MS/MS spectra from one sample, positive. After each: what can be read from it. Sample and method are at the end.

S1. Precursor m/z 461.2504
74.0965|4%;
81.0700|1%;
83.0104|2% [C2H4NaO2+];
105.0699|2% [C8H9+];
147.1171|3% [C11H15+];
177.0523|13% [C8H10NaO3+];
229.1574|2%;
271.1670|13% [C16H24NaO2+];
272.1703|1%;
289.1773|17% [C16H26NaO3+];
290.1810|2%;
291.1936|1% [C16H28NaO3+];
323.1963|1%;
341.2085|14% [C20H30NaO3+];
342.2115|2%;
365.2086|6%;
368.1226|1%;
383.2194|8% [C22H32NaO4+ (C2H6O3 lost)];
401.2303|26% [C22H34NaO5+ (C2H4O2 lost)];
402.2342|4%;
406.0815|4%;
407.2580|2%;
420.0926|1%;
425.2270|15%;
426.2300|2%;
443.2391|6% [C24H36NaO6+ (H2O lost)];
444.2480|1%;
461.2531|100% [C24H38NaO7+ (precursor)]
Call: Ion C24H38NaO7+, likely [M+Na]+ of C24H38O7; structure open. Likely class: Prenol lipids. RT = 315 s

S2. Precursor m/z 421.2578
81.0699|45% [C6H9+];
95.0492|61% [C6H7O+];
95.0855|33% [C7H11+];
105.0699|24% [C8H9+];
107.0855|28% [C8H11+];
109.1012|67% [C8H13+];
119.0856|49% [C9H11+];
123.0440|100% [C7H7O2+];
133.1012|34% [C10H13+];
145.1012|26% [C11H13+];
147.1168|46% [C11H15+];
155.0703|48% [C8H11O3+];
175.1117|29% [C12H15O+];
185.0960|25% [C13H13O+];
189.1638|55% [C14H21+];
195.1157|22%;
203.1066|35% [C13H15O2+];
213.1273|21% [C15H17O+];
235.1326|84% [C14H19O3+];
249.1853|40% [C16H25O2+];
255.1380|59%;
293.1897|53% [C21H25O+];
311.2004|50% [C21H27O2+];
325.2159|59% [C22H29O2+ (C2H8O4 lost)];
343.2266|60% [C22H31O3+ (C2H6O3 lost)];
361.2373|22% [C22H33O4+ (C2H4O2 lost)];
371.2214|29% [C23H31O4+ (CH6O2 lost)];
403.2481|57% [C24H35O5+ (H2O lost)]
Call: Best ion formula, uncertain: C24H37O6+. RT = 319 s

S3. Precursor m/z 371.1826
177.0522|18% [C8H10NaO3+];
178.0556|1%;
217.1199|40% [C12H18NaO2+];
218.1233|3%;
371.1826|100% [C20H28NaO5+ (precursor)]
Call: Ion C20H28NaO5+, likely [M+Na]+ of C20H28O5; structure open. RT = 325 s

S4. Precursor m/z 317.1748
95.0491|21% [C6H7O+];
119.0855|14% [C9H11+];
123.0440|100% [C7H7O2+];
125.0597|12% [C7H9O2+];
133.1012|20% [C10H13+];
145.1012|19% [C11H13+];
155.0703|13% [C8H11O3+];
159.0804|6% [C11H11O+];
161.0961|62% [C11H13O+];
163.1116|76% [C11H15O+];
173.0959|8% [C12H13O+];
175.1117|19% [C12H15O+];
177.0910|6% [C11H13O2+];
193.1223|28% [C12H17O2+];
195.1380|5% [C12H19O2+];
197.1325|9% [C15H17+];
221.1326|11% [C17H17+ (C2H8O4 lost)];
225.1273|22% [C16H17O+ (C3H8O3 lost)];
239.1430|22% [C17H19O+ (C2H6O3 lost)];
243.1379|21% [C16H19O2+ (C3H6O2 lost)];
249.1273|11% [C18H17O+ (CH8O3 lost)];
257.1536|31% [C17H21O2+ (C2H4O2 lost)];
267.1380|42% [C18H19O2+ (CH6O2 lost)];
268.1414|5%;
272.0806|22%;
285.1484|42% [C18H21O3+ (CH4O lost)];
299.1640|16% [C19H23O3+ (H2O lost)];
317.1745|82% [C19H25O4+ (precursor)]
Call: The ion is C19H25O4+. RT = 332 s

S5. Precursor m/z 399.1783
57.0701|1%;
81.0699|1%;
93.0700|1%;
95.0857|2%;
107.0854|1%;
109.1011|1%;
145.1012|1%;
156.1013|1%;
168.1013|1%;
199.0728|1%;
201.1633|1%;
205.0473|41% [C9H10NaO4+];
206.0505|2%;
217.1201|30% [C12H18NaO2+];
218.1232|3%;
245.1511|1%;
246.0731|1%;
291.1953|1%;
306.2054|1%;
311.1618|5% [C18H24NaO3+ (C3H4O3 lost)];
320.2208|1%;
338.2332|4%;
339.1572|4% [C19H24NaO4+ (C2H4O2 lost)];
339.2343|2%;
359.0307|2%;
359.0691|1%;
381.2069|2%;
399.1766|100% [C21H28NaO6+ (precursor)]
Call: Ion C21H28NaO6+, likely [M+Na]+ of C21H28O6; structure open. RT = 337 s

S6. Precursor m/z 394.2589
95.0492|9% [C6H7O+];
121.1012|12% [C9H13+];
123.0441|23% [C7H7O2+];
155.0703|9% [C8H11O3+];
161.0962|12% [C11H13O+];
163.1117|30% [C11H15O+];
193.1225|9% [C12H17O2+];
195.1380|29% [C12H19O2+];
207.1374|7% [C13H19O2+];
225.1277|9%;
239.1434|12%;
249.1275|9%;
257.1539|11%;
267.1381|25%;
280.9865|11%;
285.1484|13%;
295.9977|10%;
299.1644|16% [C19H23O3+ (C3H13NO2 lost)];
317.1746|23% [C19H25O4+ (C3H11NO lost)];
331.1901|8% [C20H27O4+ (C2H9NO lost)];
334.2376|14% [C20H32NO3+ (C2H4O2 lost)];
337.0044|22%;
338.0083|58%;
347.0213|37%;
349.2008|100% [C20H29O5+ (C2H7N lost)];
350.2041|15%;
352.0607|14%;
376.0608|14%
Call: The ion is C22H36NO5+. RT = 338 s

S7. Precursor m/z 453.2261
81.0699|1%;
93.0702|2%;
95.0857|2%;
107.0858|2%;
111.0806|1%;
119.0857|1%;
121.1013|2%;
125.0961|1%;
151.0364|2% [C6H8NaO3+];
173.0963|1%;
177.0523|44% [C8H10NaO3+];
178.0558|2%;
185.1172|1%;
199.1481|1%;
213.1269|1%;
218.0788|1%;
241.1223|3% [C16H17O2+];
281.1516|8% [C17H22NaO2+];
299.1619|19% [C17H24NaO3+];
300.1644|2%;
359.2212|1%;
379.2242|55% [C23H32NaO3+ (C2H2O3 lost)];
380.2278|9%;
383.1846|2%;
397.0784|1%;
435.2093|6%;
437.2506|1%;
453.2242|100% [C25H34NaO6+ (precursor)]
Call: Ion C25H34NaO6+, likely [M+Na]+ of C25H34O6; structure open. RT = 339 s

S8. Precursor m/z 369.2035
177.0523|20% [C8H10NaO3+];
215.1053|3% [C12H16NaO2+];
215.1407|68% [C13H20NaO+];
216.1441|5%;
229.1567|2%;
369.2038|100% [C21H30NaO4+ (precursor)]
Call: Ion C21H30NaO4+, likely [M+Na]+ of C21H30O4; structure open. RT = 342 s

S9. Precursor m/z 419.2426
83.0476|36%;
95.0476|21%;
107.0838|29%;
109.0995|16%;
115.0736|24%;
121.0994|14%;
123.0423|30%;
145.1013|16% [C11H13+];
155.0704|26% [C8H11O3+];
185.1326|19% [C14H17+];
187.1483|20% [C14H19+];
203.1432|27% [C14H19O+];
205.1589|20% [C14H21O+];
211.1120|15% [C15H15O+];
213.1275|29% [C15H17O+];
229.1224|16% [C15H17O2+];
231.1381|45% [C15H19O2+];
245.1537|26% [C16H21O2+];
261.1487|58% [C16H21O3+];
263.1639|100% [C16H23O3+];
309.1849|14% [C21H25O2+];
341.2112|34% [C22H29O3+ (C2H6O3 lost)];
359.2217|33% [C22H31O4+ (C2H4O2 lost)];
362.1049|20%;
363.1129|35%;
377.0793|27%;
401.0798|15%;
419.2400|30% [C24H35O6+ (precursor)]
Call: The ion is C24H35O6+. RT = 342 s

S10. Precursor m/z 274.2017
81.0700|3%;
95.0855|3%;
105.0699|4%;
119.0857|4%;
121.1013|3%;
133.1013|3%;
145.1012|2%;
147.1169|9% [C11H15+];
161.1326|15% [C12H17+];
171.1167|3%;
179.1431|13% [C12H19O+ (C2H9NO3 lost)];
189.1276|8% [C13H17O+ (CH11NO3 lost)];
201.1275|3%;
207.1381|100% [C13H19O2+ (CH9NO2 lost)];
208.1415|9%;
215.1433|3%;
224.9557|3%;
225.1482|7% [C13H21O3+ (CH7NO lost)];
233.9927|4%;
239.1641|35% [C14H23O3+ (H2O + NH3 lost)];
240.1679|4%;
243.1377|2%;
257.1735|9%
Call: Ion C14H28NO4+, likely [M+NH4]+ of C14H24O4; structure open. RT = 343 s

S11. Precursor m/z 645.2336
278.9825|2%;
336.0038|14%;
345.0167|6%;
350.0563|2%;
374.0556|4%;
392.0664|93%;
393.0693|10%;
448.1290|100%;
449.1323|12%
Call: No annotation. RT = 344 s

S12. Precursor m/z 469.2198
81.0701|4% [C6H9+];
95.0859|3% [C7H11+];
97.0649|4% [C6H9O+];
105.0701|3% [C8H9+];
107.0857|5% [C8H11+];
109.1012|3%;
119.0856|3% [C9H11+];
125.0962|5% [C8H13O+];
131.0857|3% [C10H11+];
145.1012|10% [C11H13+];
163.0368|6% [C7H8NaO3+];
163.1117|13% [C11H15O+];
165.1277|5% [C11H17O+];
187.1483|6% [C14H19+];
223.1318|3%;
269.1515|76% [C16H22NaO2+];
270.1552|8%;
311.2006|20% [C21H27O2+];
329.1724|32% [C18H26NaO4+];
330.1758|4%;
349.1772|5% [C21H26NaO3+];
391.2628|6%;
409.1986|41% [C23H30NaO5+ (C2H4O2 lost)];
409.2737|66%;
410.2021|6%;
410.2766|8%;
451.2898|5%;
469.2194|100% [C25H34NaO7+ (precursor)]
Call: Ion C25H34NaO7+, likely [M+Na]+ of C25H34O7; structure open. RT = 345 s

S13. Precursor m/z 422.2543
81.0700|15% [C6H9+];
95.0492|19% [C6H7O+];
109.1013|23% [C8H13+];
119.0857|25% [C9H11+];
121.1012|19% [C9H13+];
123.0442|97% [C7H7O2+];
133.1013|21% [C10H13+];
161.0962|29% [C11H13O+];
163.1119|23% [C11H15O+];
175.1119|19% [C12H15O+];
189.1641|16% [C14H21+];
193.1226|33% [C12H17O2+];
195.1380|24% [C12H19O2+];
207.1379|16% [C13H19O2+];
225.1277|19% [C16H17O+];
235.1329|20% [C14H19O3+];
239.1431|20%;
243.1382|15% [C16H19O2+];
249.1282|15%;
257.1540|21% [C17H21O2+];
267.1383|50%;
285.1486|32%;
299.1646|21%;
317.1747|55% [C19H25O4+];
335.1850|17% [C19H27O5+ (C4H9NO lost)];
361.2366|18% [C22H33O4+ (CH3NO2 lost)];
377.1959|100% [C21H29O6+ (C2H7N lost)];
378.1994|15%
Call: Ion C23H36NO6+, likely [M+NH4]+ of C23H32O6; structure open. RT = 347 s

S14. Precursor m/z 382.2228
59.0494|66% [C3H7O+];
81.0699|20% [C6H9+];
83.0604|58%;
93.0699|27% [C7H9+];
101.0598|70% [C5H9O2+];
107.0856|36% [C8H11+];
109.1013|20% [C8H13+];
119.0856|38% [C9H11+];
121.1013|36% [C9H13+];
129.0546|71% [C6H9O3+];
133.1012|39% [C10H13+];
149.0961|24% [C10H13O+];
161.0962|51% [C11H13O+];
177.0523|46%;
193.1223|62% [C12H17O2+];
213.1272|20%;
227.1416|47%;
230.9833|22%;
237.1286|20%;
241.1221|42%;
255.1378|33% [C17H19O2+];
265.1217|28% [C18H17O2+];
283.1331|100% [C18H19O3+ (C2H13NO3 lost)];
284.9925|23%;
301.1442|26% [C18H21O4+ (C2H11NO2 lost)];
315.1592|50% [C19H23O4+ (CH9NO2 lost)];
333.1704|38% [C19H25O5+ (CH7NO lost)];
365.1957|19% [C20H29O6+ (NH3 lost)]
Call: Ion C20H32NO6+, likely [M+NH4]+ of C20H28O6; structure open. RT = 350 s.
Ranked candidates for C20H28O6 [M+NH4]+: COC(=O)CC1(CC=C(C)CCC=C(C)C(=O)OC)CC(=O)CCC1=O, p=28%; not listed, p=72%

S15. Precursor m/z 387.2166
69.0336|4% [C4H5O+];
81.0700|6% [C6H9+];
93.0699|5% [C7H9+];
95.0492|4%;
95.0856|5% [C7H11+];
105.0700|22% [C8H9+];
107.0855|12% [C8H11+];
109.1013|4% [C8H13+];
119.0856|27% [C9H11+];
123.0441|18% [C7H7O2+];
133.1012|6% [C10H13+];
141.0548|5% [C7H9O3+];
145.1012|7% [C11H13+];
147.1169|100% [C11H15+];
148.1202|7%;
151.0390|10% [C8H7O3+];
153.0547|4%;
161.0962|4%;
169.0496|12% [C8H9O4+];
175.1482|6% [C13H19+];
177.0911|13% [C11H13O2+];
179.0704|4% [C10H11O3+];
185.1326|4%;
197.0812|4%;
203.1433|4%;
281.1899|7% [C20H25O+];
309.1839|4%;
327.1962|4%
Call: Best ion formula, uncertain: C23H31O5+. RT = 352 s

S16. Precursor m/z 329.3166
74.0601|8% [C3H8NO+];
268.2635|100% [C17H34NO+ (C2H7NO lost)];
269.2669|11%;
329.3165|16% [C19H41N2O2+ (precursor)]
Call: Ion C19H41N2O2+, likely [M+H]+ of C19H40N2O2; structure open. RT = 354 s.
Ranked candidates for C19H40N2O2 [M+H]+: N,N-dimethyl-3-(tetradecanoylamino)propan-1-amine oxide, CCCCCCCCCCCCCC(=O)NCCC[N+](C)(C)[O-], p=46%; not listed, p=54%

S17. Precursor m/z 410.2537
69.0701|23% [C5H9+];
71.0494|12% [C4H7O+];
81.0700|22% [C6H9+];
85.0285|24% [C4H5O2+];
95.0857|16% [C7H11+];
107.0855|12% [C8H11+];
109.1015|11% [C8H13+];
111.1168|17% [C8H15+];
119.0857|26% [C9H11+];
131.0856|12% [C10H11+];
135.0805|15% [C9H11O+];
139.1119|28% [C9H15O+];
149.0963|14% [C10H13O+];
157.1224|48% [C9H17O2+];
177.0912|20% [C11H13O2+];
193.0860|18% [C11H13O3+];
195.1016|35% [C11H15O3+];
213.1644|14% [C16H21+];
229.1590|15% [C16H21O+];
279.1750|12% [C20H23O+];
289.1800|52% [C18H25O3+];
297.1848|34% [C20H25O2+];
315.1957|24% [C20H27O3+ (C2H9NO3 lost)];
329.2108|21% [C21H29O3+ (CH7NO3 lost)];
357.2058|13% [C22H29O4+ (2 H2O + NH3 lost)];
375.2166|55% [C22H31O5+ (H2O + NH3 lost)];
393.2274|100% [C22H33O6+ (NH3 lost)];
394.2307|13%
Call: Ion C22H36NO6+, likely [M+NH4]+ of C22H32O6; structure open. RT = 355 s

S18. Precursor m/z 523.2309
131.0488|1%;
242.0782|1%;
249.1094|4% [C12H18NaO4+];
301.1045|29% [C15H18NaO5+];
302.1073|2%;
305.1373|1%;
409.1619|40% [C22H26NaO6+];
410.1653|5%;
415.1726|5% [C21H28NaO7+];
523.2280|100% [C28H36NaO8+ (precursor)]
Call: Ion C28H36NaO8+, likely [M+Na]+ of C28H36O8; structure open. RT = 361 s

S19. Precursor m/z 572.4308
67.0544|2% [C5H7+];
70.0652|30% [C4H8N+];
71.0856|4% [C5H11+];
81.0699|3% [C6H9+];
83.0729|1%;
93.0699|1% [C7H9+];
95.0855|2% [C7H11+];
96.0808|1%;
99.0804|3% [C6H11O+];
105.0699|1%;
107.0855|1% [C8H11+];
121.1012|1%;
122.0965|2% [C8H12N+];
131.0856|2% [C10H11+];
134.0965|2% [C9H12N+];
145.1011|1%;
206.1539|4% [C13H20NO+];
234.1851|3% [C15H24NO+];
252.1958|7% [C15H26NO2+];
264.1957|2% [C16H26NO2+];
276.1960|1%;
278.2115|4% [C17H28NO2+];
376.2839|2% [C23H38NO3+];
386.3051|2% [C25H40NO2+];
458.3268|3% [C28H44NO4+];
474.3575|4% [C29H48NO4+ (C6H10O lost)];
554.4189|1%;
572.4303|100% [C35H58NO5+ (precursor)]
Call: Best ion formula, uncertain: C35H58NO5+. RT = 367 s

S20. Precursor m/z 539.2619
95.0104|3% [C3H4NaO2+];
119.0468|3% [C6H8NaO+];
166.0237|2%;
180.0393|6%;
203.1068|6% [C13H15O2+];
208.0707|3%;
303.1203|2%;
393.1671|12% [C22H26NaO5+];
394.1700|1%;
425.1928|3% [C23H30NaO6+];
507.2354|59% [C28H36NaO7+ (CH4O lost)];
508.2388|11%;
539.2616|100% [C29H40NaO8+ (precursor)]
Call: Ion C29H40NaO8+, likely [M+Na]+ of C29H40O8; structure open. RT = 373 s

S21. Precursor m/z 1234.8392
111.0803|8% [C7H11O+];
172.1442|3%;
194.1539|61% [C12H20NO+];
195.1574|4%;
222.1487|97% [C13H20NO2+];
223.1521|6%;
275.2075|3%;
417.2742|4%;
435.2847|10% [C24H39N2O5+];
492.3064|6% [C26H42N3O6+];
528.3427|2%;
546.3537|30%;
547.3566|5%;
564.3635|15%;
565.3671|3%;
577.3588|2%;
631.4051|46%;
632.4084|9%;
649.4158|19%;
650.4189|4%;
744.4892|2%;
762.4987|10%;
763.5016|2%;
875.5831|4%;
960.6345|4% [C45H86N9O13+];
1234.8386|100% [C62H112N11O14+ (precursor)]
Call: Ion C62H112N11O14+, likely [M+H]+ of C62H111N11O14; structure open. RT = 381 s.
Ranked candidates for C62H111N11O14 [M+H]+: CCC(=O)CC(O)CC(C)CC(NC(=O)C1CC(C)CN1C(=O)C=CC(C)CC)C(=O)NC(C(=O)NC(C)(C)C(=O)NC(CC(C)C)C(=O)NC(CC(C)C)C(=O)NC(C)(C)C(=O)NC(C)(C)C(=O)NCCC(=O)NC(C)CCCON)C(O)C(C)C, p=12%; Leucinostatin K, CCC(=O)CC(O)CC(C)CC(NC(=O)C1CC(C)CN1C(=O)C=CC(C)CC)C(=O)NC(C(=O)NC(C)(C)C(=O)NC(CC(C)C)C(=O)NC(CC(C)C)C(=O)NC(C)(C)C(=O)NC(C)(C)C(=O)NCCC(=O)NC(C)C[N+](C)(C)[O-])C(O)C(C)C, p=6%; not listed, p=82%

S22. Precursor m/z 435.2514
55.0547|10% [C4H7+];
57.0701|9% [C4H9+];
67.0543|21% [C5H7+];
69.0699|17% [C5H9+];
81.0699|30% [C6H9+];
83.0856|16% [C6H11+];
93.0699|12% [C7H9+];
95.0856|32% [C7H11+];
97.1014|10% [C7H13+];
98.9842|26% [H4O4P+];
107.0855|8% [C8H11+];
109.1012|19% [C8H13+];
119.0858|7% [C9H11+];
121.1011|9% [C9H13+];
123.1172|10% [C9H15+];
155.0104|30% [C3H8O5P+];
173.0209|8% [C3H10O6P+];
184.0732|15% [C9H12O4+•];
194.1542|13%;
222.1486|8%;
245.2264|11% [C18H29+];
256.0032|10%;
263.2363|25% [C18H31O+];
264.2675|11%;
337.2740|100% [C21H37O3+ (H3PO4 lost)];
338.2778|15%;
413.8124|10%;
425.3021|9%
Call: Ion C21H40O7P+, likely [M+H]+ of C21H39O7P; structure open. RT = 395 s

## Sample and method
Instrument: Q Exactive
Study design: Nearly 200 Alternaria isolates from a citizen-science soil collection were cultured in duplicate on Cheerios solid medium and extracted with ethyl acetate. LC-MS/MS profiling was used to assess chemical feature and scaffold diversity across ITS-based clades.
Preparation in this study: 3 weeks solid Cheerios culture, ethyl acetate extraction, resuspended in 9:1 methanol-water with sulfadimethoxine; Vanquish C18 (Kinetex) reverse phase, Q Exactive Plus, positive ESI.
Run details: run type: standard; method: C18 reverse phase, positive ESI, Q Exactive; extract: ethyl acetate; material: altertoxin II
Title: Chemical and Genetic Fungal Diversity
